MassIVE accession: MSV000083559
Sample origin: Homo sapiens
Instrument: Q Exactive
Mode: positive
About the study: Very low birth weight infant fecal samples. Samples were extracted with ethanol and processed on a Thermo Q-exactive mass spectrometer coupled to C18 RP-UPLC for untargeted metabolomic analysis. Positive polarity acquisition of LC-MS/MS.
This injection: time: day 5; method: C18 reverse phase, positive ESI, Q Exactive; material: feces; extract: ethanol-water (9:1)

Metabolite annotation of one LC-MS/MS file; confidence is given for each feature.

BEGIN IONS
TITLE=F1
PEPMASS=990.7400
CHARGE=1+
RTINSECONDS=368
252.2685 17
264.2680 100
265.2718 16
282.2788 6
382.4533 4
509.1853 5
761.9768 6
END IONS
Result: No annotation.

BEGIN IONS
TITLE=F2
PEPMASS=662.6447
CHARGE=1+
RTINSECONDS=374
57.0340 6 C3H5O+
59.0496 27 C3H7O+
87.0443 6 C4H7O2+
250.2528 7 C17H32N+
252.2684 7 C17H34N+
262.2520 8 C18H32N+
264.2682 100 C18H34N+
265.2724 14
278.2839 25 C19H36N+
282.2784 8 C18H36NO+
END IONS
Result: [M+H]+ of Cer 18:1;O2/25:1, C43H83NO3 (rule-based lipid annotation).

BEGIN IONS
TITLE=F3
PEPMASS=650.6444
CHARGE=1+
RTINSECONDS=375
60.0449 43 C2H6NO+
67.0546 19 C5H7+
81.0701 28 C6H9+
83.0857 22 C6H11+
95.0856 32 C7H11+
266.2841 61 C18H36N+
284.2945 100 C18H38NO+
302.3049 20 C18H40NO2+
632.6341 85 C42H82NO2+ (H2O lost)
633.6385 47
END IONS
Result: Ion formula C42H84NO3+; adduct and structure open.

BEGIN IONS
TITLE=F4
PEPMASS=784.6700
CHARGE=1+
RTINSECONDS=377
252.2690 10 C17H34N+
264.2683 100 C18H34N+
265.2714 18
282.2796 6 C18H36NO+
END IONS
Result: Lipid: HexCer 18:1;O2/22:0 (C46H89NO8, [M+H]+). Double-bond positions are not determined.

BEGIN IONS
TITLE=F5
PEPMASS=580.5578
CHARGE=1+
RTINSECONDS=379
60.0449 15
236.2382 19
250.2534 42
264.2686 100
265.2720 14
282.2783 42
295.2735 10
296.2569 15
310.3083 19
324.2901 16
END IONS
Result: No confident match or formula.

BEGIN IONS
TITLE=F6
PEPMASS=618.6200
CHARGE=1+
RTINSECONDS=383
250.2526 17 C17H32N+
252.2686 10 C17H34N+
264.2682 100 C18H34N+
265.2724 18
282.2791 9 C18H36NO+
END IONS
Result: [M+H-H2O]+ of Cer 18:1;O2/23:0, C41H81NO3 (rule-based lipid annotation).

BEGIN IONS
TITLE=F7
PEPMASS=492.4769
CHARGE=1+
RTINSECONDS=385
82.0652 8 C5H8N+
224.2375 10 C15H30N+
236.2373 100 C16H30N+
237.2406 15
252.2683 7 C17H34N+
254.2475 11 C16H32NO+
264.2683 75 C18H34N+
265.2714 14
282.2789 9 C18H36NO+
492.4814 6 C32H62NO2+ (precursor)
END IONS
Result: Cer 32:1;O2, C32H63NO3, [M+H-H2O]+; ceramide by its class-specific fragments. Sum composition; the individual chains are not resolved.

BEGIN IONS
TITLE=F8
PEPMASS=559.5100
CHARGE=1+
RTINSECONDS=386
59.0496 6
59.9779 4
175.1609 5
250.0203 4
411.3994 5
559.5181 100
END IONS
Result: No annotation.

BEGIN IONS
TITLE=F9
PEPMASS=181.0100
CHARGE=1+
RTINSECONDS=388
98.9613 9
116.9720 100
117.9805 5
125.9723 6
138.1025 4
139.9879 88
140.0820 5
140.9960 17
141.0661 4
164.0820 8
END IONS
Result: Unassigned.

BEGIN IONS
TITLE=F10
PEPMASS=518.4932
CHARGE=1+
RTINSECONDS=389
82.0654 5 C5H8N+
250.2518 10 C17H32N+
262.2527 100 C18H32N+
263.2562 19
264.2680 7 C18H34N+
280.2631 14 C18H34NO+
END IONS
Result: C34H64NO2+; most likely C34H65NO3 as [M+H-H2O]+. No structure assigned. Likely class: Sphingolipids.

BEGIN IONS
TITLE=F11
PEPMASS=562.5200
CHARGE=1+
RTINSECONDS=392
252.2688 10 C17H34N+
262.2522 11 C18H32N+
264.2684 100 C18H34N+
265.2722 14
282.2780 13 C18H36NO+
END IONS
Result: Lipid: Cer 18:1;O2/18:2 (C36H67NO3, [M+H]+). Double-bond positions are not determined.

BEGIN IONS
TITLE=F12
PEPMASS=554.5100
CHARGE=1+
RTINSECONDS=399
252.2687 22 C17H34N+
264.2683 100 C18H34N+
265.2715 19
282.2792 12 C18H36NO+
506.4939 4 C33H64NO2+ (CH4O2 lost)
518.4916 6 C34H64NO2+ (2 H2O lost)
END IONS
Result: C34H68NO4+; most likely C34H67NO4 as [M+H]+. No structure assigned.

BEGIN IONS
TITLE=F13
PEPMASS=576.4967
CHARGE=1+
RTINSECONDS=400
50.0292 3
59.0496 9 C3H7O+
64.9781 3
87.0441 19 C4H7O2+
301.1417 4
324.7245 4
525.4932 4
576.4958 100 C34H67NNaO4+ (precursor)
END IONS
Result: Lipid Cer 34:1;O3 (C34H67NO4, [M+Na]+); chains and positions are not fixed. This ion alone may not settle the call.

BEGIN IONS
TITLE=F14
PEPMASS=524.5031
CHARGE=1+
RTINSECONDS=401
238.2528 11 C16H32N+
250.2529 100 C17H32N+
251.2560 18
264.2685 15 C18H34N+
268.2635 12 C17H34NO+
506.4930 5 C33H64NO2+ (H2O lost)
END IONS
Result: C33H66NO3+; most likely C33H65NO3 as [M+H]+. No structure assigned. Likely class: Sphingolipids.

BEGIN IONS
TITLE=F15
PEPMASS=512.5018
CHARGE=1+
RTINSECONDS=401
60.0449 38 C2H6NO+
81.0699 11 C6H9+
95.0857 20 C7H11+
109.1013 10 C8H13+
228.2334 46 C14H30NO+
256.2639 10 C16H34NO+
266.2833 37 C18H36N+
284.2935 60 C18H38NO+
494.4930 100 C32H64NO2+ (H2O lost)
495.4996 39
END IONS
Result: C32H66NO3+; most likely C32H65NO3 as [M+H]+. No structure assigned. Likely class: Sphingolipids.

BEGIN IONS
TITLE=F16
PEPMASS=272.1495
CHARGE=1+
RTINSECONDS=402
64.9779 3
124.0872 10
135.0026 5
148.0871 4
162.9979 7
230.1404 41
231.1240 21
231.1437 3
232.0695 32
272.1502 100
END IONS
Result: Not annotated.

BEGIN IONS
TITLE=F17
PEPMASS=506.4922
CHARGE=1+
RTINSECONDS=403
82.0652 5 C5H8N+
238.2524 8 C16H32N+
250.2528 100 C17H32N+
251.2564 18
264.2684 14 C18H34N+
268.2620 11 C17H34NO+
END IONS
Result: C33H64NO2+; most likely C33H65NO3 as [M+H-H2O]+. No structure assigned. Likely class: Sphingolipids.

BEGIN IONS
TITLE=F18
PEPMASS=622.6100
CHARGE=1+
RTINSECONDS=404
59.0496 11 C3H7O+
82.0653 5 C5H8N+
236.2374 7 C16H30N+
252.2669 8 C17H34N+
264.2685 100 C18H34N+
265.2718 18
282.2783 10 C18H36NO+
END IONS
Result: Head-group and chain ions give ceramide: Cer 18:1;O2/22:0, C40H79NO3, [M+H]+. Double-bond positions are not determined.

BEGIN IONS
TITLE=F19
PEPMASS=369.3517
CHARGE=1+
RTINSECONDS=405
81.0700 48 C6H9+
90.9766 33
95.0857 49 C7H11+
109.1013 52 C8H13+
123.1168 26 C9H15+
135.1167 49 C10H15+
147.1170 78 C11H15+
149.1326 25 C11H17+
161.1327 71 C12H17+
369.3521 100 C27H45+ (precursor)
END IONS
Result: Ion formula C27H45+; adduct and structure open.

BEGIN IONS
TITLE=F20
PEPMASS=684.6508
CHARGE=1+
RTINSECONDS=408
60.0449 100 C2H6NO+
86.0602 13 C4H8NO+
252.2676 14 C17H34N+
264.2683 58 C18H34N+
265.2492 15
282.2787 96 C18H36NO+
283.2830 13
300.2891 27 C18H38NO2+
666.6397 38 C42H84NO4+ (H2O lost)
667.6443 18
END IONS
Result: Ion formula C42H86NO5+; adduct and structure open. Likely class: Sphingolipids.

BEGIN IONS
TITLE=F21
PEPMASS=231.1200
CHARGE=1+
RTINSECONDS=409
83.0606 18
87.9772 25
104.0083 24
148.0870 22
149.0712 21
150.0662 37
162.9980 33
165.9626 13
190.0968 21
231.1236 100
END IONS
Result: No annotation.

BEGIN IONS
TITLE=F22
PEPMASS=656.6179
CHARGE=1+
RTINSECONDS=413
59.0497 26 C3H7O+
60.0449 87 C2H6NO+
252.2680 9 C17H34N+
264.2690 59 C18H34N+
265.2516 11 C18H33O+
282.2790 100 C18H36NO+
300.2902 30 C18H38NO2+
620.6042 9
638.6096 43 C40H80NO4+ (H2O lost)
639.6136 10
END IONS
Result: C40H82NO5+; most likely C40H81NO5 as [M+H]+. No structure assigned. Likely class: Sphingolipids.

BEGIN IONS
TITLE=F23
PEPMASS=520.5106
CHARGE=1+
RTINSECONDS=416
252.2681 10 C17H34N+
264.2685 100 C18H34N+
265.2715 18
282.2786 10 C18H36NO+
END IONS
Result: Head-group and chain ions give ceramide: Cer 18:1;O2/16:0, C34H67NO3, [M+H-H2O]+. Double-bond positions are not determined.

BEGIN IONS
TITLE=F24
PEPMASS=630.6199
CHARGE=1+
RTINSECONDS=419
252.2685 9 C17H34N+
264.2685 100 C18H34N+
265.2717 16
282.2790 11 C18H36NO+
561.5031 5
END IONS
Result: ceramide; Cer 18:1;O2/24:1; C42H81NO3; [M+H-H2O]+.

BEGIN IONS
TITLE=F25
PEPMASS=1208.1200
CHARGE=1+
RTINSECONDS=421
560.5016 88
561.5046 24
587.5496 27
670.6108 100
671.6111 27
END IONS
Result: Unknown.

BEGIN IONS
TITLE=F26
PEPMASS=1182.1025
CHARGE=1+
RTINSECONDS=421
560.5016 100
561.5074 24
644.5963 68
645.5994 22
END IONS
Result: Unassigned.

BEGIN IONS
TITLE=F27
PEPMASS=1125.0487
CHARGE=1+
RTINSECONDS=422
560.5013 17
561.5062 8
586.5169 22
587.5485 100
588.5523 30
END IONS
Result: Not annotated.

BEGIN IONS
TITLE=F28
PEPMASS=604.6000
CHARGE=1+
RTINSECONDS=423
82.0654 6 C5H8N+
236.2363 7 C16H30N+
252.2685 8 C17H34N+
264.2684 100 C18H34N+
265.2716 16
282.2783 14 C18H36NO+
END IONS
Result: Fragments are those of a ceramide. Mass fits Cer 18:1;O2/22:0, C40H79NO3, as [M+H-H2O]+. Double-bond positions are not determined.

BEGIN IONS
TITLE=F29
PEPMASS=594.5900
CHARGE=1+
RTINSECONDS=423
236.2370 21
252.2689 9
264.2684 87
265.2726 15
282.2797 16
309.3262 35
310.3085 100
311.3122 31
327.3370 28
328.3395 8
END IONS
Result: No confident match or formula.

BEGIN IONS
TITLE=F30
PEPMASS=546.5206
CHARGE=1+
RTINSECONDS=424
64.9779 4
82.0654 5 C5H8N+
90.9766 5
250.2537 5 C17H32N+
252.2686 11 C17H34N+
262.2526 73 C18H32N+
263.2563 6
264.2683 100 C18H34N+
265.2709 17
280.2628 4 C18H34NO+
END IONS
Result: C36H68NO2+; most likely C36H69NO3 as [M+H-H2O]+. No structure assigned. Likely class: Sphingolipids.

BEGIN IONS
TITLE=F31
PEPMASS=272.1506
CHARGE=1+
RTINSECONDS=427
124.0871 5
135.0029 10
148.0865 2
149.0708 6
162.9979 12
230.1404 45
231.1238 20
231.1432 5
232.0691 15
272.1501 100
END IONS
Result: Unknown.

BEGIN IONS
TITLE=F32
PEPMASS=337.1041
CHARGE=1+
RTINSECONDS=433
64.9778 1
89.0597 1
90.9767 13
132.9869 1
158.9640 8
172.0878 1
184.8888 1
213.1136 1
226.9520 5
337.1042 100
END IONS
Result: No confident match or formula.

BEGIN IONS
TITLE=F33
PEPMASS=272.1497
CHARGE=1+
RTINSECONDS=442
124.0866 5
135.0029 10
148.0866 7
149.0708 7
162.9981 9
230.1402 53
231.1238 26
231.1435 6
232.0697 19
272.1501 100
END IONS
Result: No annotation.

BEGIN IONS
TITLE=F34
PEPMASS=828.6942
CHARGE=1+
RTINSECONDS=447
252.2682 16 C17H34N+
264.2684 100 C18H34N+
265.2719 15
282.2805 5 C18H36NO+
630.6188 12 C42H80NO2+
END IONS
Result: Lipid HexCer 42:1;O3 (C48H93NO9, [M+H]+); chains and positions are not fixed.
